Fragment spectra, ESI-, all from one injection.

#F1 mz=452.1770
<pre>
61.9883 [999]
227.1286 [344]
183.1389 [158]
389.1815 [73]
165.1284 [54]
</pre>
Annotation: Level 4: C18H30NO12-. Energy setting: 27.5.
Peak assignments: 165.1284: C11H17O-; 183.1389: C11H19O2-; 227.1286: C12H19O4-

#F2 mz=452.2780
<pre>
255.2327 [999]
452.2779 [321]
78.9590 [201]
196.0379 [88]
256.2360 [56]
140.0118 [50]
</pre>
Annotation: lysophosphatidylethanolamine; LPE 16:0; C21H44NO7P; [M-H]-. The spectrum gives chain length, not branching or attachment site. Energy setting: 27.5.
Peak assignments: 78.9590: O3P-; 140.0118: C2H7NO4P-; 196.0379: C5H11NO5P-; 255.2327: C16H31O2-; 452.2779: precursor

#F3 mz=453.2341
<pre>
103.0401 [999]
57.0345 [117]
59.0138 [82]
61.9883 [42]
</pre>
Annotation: Formula only (level 4): ion C20H37O11-; adduct uncertain. Energy setting: 27.5.
Peak assignments: 57.0345: C3H5O-; 59.0138: C2H3O2-; 103.0401: C4H7O3-

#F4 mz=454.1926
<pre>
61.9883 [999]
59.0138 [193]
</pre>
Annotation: Formula only (level 4): ion C18H32NO12-; adduct uncertain. Energy setting: 27.5.
Peak assignments: 59.0138: C2H3O2-

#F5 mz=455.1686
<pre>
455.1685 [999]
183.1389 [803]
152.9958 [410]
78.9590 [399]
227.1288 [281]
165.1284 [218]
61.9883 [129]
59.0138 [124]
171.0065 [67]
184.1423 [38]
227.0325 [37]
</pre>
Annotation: Composition C18H32O11P-; not identified further. Class: Glycerophospholipids. Confidence 0.98. Energy setting: 27.5.
Peak assignments: 59.0138: C2H3O2-; 78.9590: O3P-; 152.9958: C3H6O5P-; 165.1284: C11H17O-; 171.0065: C3H8O6P-; 183.1389: C11H19O2-; 227.0325: C6H12O7P-; 227.1288: C12H19O4-; 455.1685: precursor

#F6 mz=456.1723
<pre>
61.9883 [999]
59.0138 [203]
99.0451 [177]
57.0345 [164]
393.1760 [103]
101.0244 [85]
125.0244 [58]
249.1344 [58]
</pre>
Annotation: Ion formula probably C17H30NO13-. Confidence 0.68. Energy setting: 27.5.
Peak assignments: 57.0345: C3H5O-; 59.0138: C2H3O2-; 99.0451: C5H7O2-; 101.0244: C4H5O3-; 125.0244: C6H5O3-; 249.1344: C11H21O6-

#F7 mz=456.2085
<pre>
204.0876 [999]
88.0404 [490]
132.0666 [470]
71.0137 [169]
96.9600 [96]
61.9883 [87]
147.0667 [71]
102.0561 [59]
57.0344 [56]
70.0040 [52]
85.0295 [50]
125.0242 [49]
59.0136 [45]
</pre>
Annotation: The ion is best explained as C18H34NO12-. Energy setting: 27.5.
Peak assignments: 57.0344: C3H5O-; 59.0136: C2H3O2-; 71.0137: C3H3O2-; 85.0295: C4H5O2-; 88.0404: C3H6NO2-; 102.0561: C4H8NO2-; 125.0242: C6H5O3-; 132.0666: C5H10NO3-; 147.0667: C6H11O4-; 204.0876: C8H14NO5-

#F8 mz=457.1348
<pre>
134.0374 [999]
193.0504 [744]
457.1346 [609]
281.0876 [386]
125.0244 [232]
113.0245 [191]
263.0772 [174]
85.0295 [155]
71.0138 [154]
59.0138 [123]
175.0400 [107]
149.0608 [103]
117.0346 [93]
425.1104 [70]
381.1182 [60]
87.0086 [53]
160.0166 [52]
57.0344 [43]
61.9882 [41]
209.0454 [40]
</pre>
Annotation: Ion C20H25O12-, likely [M-H]- of C20H26O12; structure open. Class: Organooxygen compounds. Confidence 1.00. Energy setting: 27.5.
Peak assignments: 57.0344: C3H5O-; 59.0138: C2H3O2-; 71.0138: C3H3O2-; 85.0295: C4H5O2-; 87.0086: C3H3O3-; 113.0245: C5H5O3-; 117.0346: C8H5O-; 125.0244: C6H5O3-; 134.0374: C8H6O2-•; 149.0608: C9H9O2-; 175.0400: C10H7O3-; 193.0504: C10H9O4-; 209.0454: C10H9O5-; 263.0772: C10H15O8-; 281.0876: C10H17O9-; 425.1104: C19H21O11- loss of CH4O; 457.1346: precursor

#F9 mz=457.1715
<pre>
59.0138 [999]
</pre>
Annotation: Composition C21H29O11-; not identified further. Confidence 0.99. Energy setting: 27.5.
Peak assignments: 59.0138: C2H3O2-

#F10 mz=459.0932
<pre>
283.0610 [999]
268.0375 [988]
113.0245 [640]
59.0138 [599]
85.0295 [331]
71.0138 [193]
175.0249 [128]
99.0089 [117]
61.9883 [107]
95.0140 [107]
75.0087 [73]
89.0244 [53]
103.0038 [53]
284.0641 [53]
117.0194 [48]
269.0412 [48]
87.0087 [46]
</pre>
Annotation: Composition C22H19O11-; not identified further. Class: Flavonoids. Confidence 0.99. Energy setting: 27.5.
Peak assignments: 59.0138: C2H3O2-; 71.0138: C3H3O2-; 75.0087: C2H3O3-; 85.0295: C4H5O2-; 87.0087: C3H3O3-; 89.0244: C3H5O3-; 95.0140: C5H3O2-; 99.0089: C4H3O3-; 103.0038: C3H3O4-; 113.0245: C5H5O3-; 117.0194: C4H5O4-; 175.0249: C6H7O6-; 268.0375: C15H8O5-•; 283.0610: C16H11O5-

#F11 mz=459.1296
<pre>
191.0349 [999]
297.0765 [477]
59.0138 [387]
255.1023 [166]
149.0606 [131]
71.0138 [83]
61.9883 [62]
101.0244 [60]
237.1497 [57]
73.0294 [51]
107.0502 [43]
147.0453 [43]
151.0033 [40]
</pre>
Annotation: Ion C23H23O10-, likely [M-H]- of C23H24O10; structure open. Class: Benzopyrans. Confidence 0.97. Energy setting: 27.5.
Peak assignments: 59.0138: C2H3O2-; 71.0138: C3H3O2-; 73.0294: C3H5O2-; 101.0244: C4H5O3-; 107.0502: C7H7O-; 147.0453: C9H7O2-; 149.0606: C9H9O2-; 191.0349: C10H7O4-; 255.1023: C16H15O3-; 297.0765: C17H13O5-

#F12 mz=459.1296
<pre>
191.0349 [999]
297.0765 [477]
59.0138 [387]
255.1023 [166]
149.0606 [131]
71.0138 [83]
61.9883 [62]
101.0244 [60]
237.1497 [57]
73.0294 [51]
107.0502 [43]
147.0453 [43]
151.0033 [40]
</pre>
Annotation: Ion C23H23O10-, likely [M-H]- of C23H24O10; structure open. Class: Benzopyrans. Confidence 0.97. Energy setting: 27.5.
Peak assignments: 59.0138: C2H3O2-; 71.0138: C3H3O2-; 73.0294: C3H5O2-; 101.0244: C4H5O3-; 107.0502: C7H7O-; 147.0453: C9H7O2-; 149.0606: C9H9O2-; 191.0349: C10H7O4-; 255.1023: C16H15O3-; 297.0765: C17H13O5-

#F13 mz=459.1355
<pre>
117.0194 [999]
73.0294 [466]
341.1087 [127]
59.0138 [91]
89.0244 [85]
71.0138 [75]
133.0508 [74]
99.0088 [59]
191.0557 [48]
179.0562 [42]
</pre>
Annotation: Ion formula probably C16H27O15-. Confidence 0.76. Energy setting: 27.5.
Peak assignments: 59.0138: C2H3O2-; 71.0138: C3H3O2-; 73.0294: C3H5O2-; 89.0244: C3H5O3-; 99.0088: C4H3O3-; 117.0194: C4H5O4-; 133.0508: C5H9O4-; 179.0562: C6H11O6-; 191.0557: C7H11O6-; 341.1087: C12H21O11-

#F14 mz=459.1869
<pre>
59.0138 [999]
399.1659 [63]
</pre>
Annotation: Composition C21H31O11-; not identified further. Confidence 0.99. Energy setting: 27.5.
Peak assignments: 59.0138: C2H3O2-; 399.1659: C19H27O9- loss of C2H4O2

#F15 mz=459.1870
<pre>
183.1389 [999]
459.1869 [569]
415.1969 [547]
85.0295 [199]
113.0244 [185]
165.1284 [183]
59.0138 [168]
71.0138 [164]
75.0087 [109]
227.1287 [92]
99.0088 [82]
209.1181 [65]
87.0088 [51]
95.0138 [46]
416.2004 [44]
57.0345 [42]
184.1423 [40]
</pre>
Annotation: Ion C21H31O11-, likely [M-H]- of C21H32O11; structure open. Confidence 0.93. Energy setting: 27.5.
Peak assignments: 57.0345: C3H5O-; 59.0138: C2H3O2-; 71.0138: C3H3O2-; 75.0087: C2H3O3-; 85.0295: C4H5O2-; 87.0088: C3H3O3-; 95.0138: C5H3O2-; 99.0088: C4H3O3-; 113.0244: C5H5O3-; 165.1284: C11H17O-; 183.1389: C11H19O2-; 209.1181: C12H17O3-; 227.1287: C12H19O4-; 415.1969: C20H31O9- loss of CO2; 459.1869: precursor

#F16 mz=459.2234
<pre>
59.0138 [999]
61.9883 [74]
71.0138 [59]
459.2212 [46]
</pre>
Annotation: Ion C22H35O10-, likely [M-H]- of C22H36O10; structure open. Confidence 0.97. Energy setting: 27.5.
Peak assignments: 59.0138: C2H3O2-; 71.0138: C3H3O2-; 459.2212: precursor

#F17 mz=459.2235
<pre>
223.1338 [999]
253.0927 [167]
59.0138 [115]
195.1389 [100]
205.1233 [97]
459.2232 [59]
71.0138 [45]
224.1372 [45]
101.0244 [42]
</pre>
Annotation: Ion C22H35O10-, likely [M-H]- of C22H36O10; structure open. Confidence 0.86. Energy setting: 27.5.
Peak assignments: 59.0138: C2H3O2-; 71.0138: C3H3O2-; 101.0244: C4H5O3-; 195.1389: C12H19O2-; 205.1233: C13H17O2-; 223.1338: C13H19O3-; 253.0927: C9H17O8-; 459.2232: precursor

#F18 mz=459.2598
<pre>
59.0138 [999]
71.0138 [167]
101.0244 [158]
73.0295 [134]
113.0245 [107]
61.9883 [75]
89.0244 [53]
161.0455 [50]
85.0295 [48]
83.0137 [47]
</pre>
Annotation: Composition C23H39O9-; not identified further. Confidence 0.93. Energy setting: 27.5.
Peak assignments: 59.0138: C2H3O2-; 71.0138: C3H3O2-; 73.0295: C3H5O2-; 83.0137: C4H3O2-; 85.0295: C4H5O2-; 89.0244: C3H5O3-; 101.0244: C4H5O3-; 113.0245: C5H5O3-; 161.0455: C6H9O5-

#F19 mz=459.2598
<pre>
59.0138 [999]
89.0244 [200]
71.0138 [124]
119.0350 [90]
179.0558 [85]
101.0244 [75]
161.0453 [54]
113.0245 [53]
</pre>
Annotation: Composition C23H39O9-; not identified further. Confidence 0.93. Energy setting: 27.5.
Peak assignments: 59.0138: C2H3O2-; 71.0138: C3H3O2-; 89.0244: C3H5O3-; 101.0244: C4H5O3-; 113.0245: C5H5O3-; 119.0350: C4H7O4-; 161.0453: C6H9O5-; 179.0558: C6H11O6-

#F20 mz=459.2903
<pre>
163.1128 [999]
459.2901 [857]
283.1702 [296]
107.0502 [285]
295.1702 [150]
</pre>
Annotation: Ion C31H39O3-, likely [M-H]- of C31H40O3; structure open. Class: Benzene and substituted derivatives. Confidence 1.00. Energy setting: 27.5.
Peak assignments: 107.0502: C7H7O-; 163.1128: C11H15O-; 283.1702: C19H23O2-; 295.1702: C20H23O2-; 459.2901: precursor
Chance of each structure for C31H40O3 [M-H]-: 48% Cc1cc(Cc2cc(C)cc(C(C)(C)C)c2O)c(O)c(Cc2cc(C)cc(C(C)(C)C)c2O)c1; 5% CCCCc1cc(C)cc(Cc2cc(C)cc(Cc3cc(C)cc(CCCC)c3O)c2O)c1O; 47% none of these

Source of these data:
Source given for the study: Robinia pseudoacacia
Instrument: Q Exactive
Data set: Reference metabolome of Robinia pseudoacacia, several tissues, redundant spectra removed
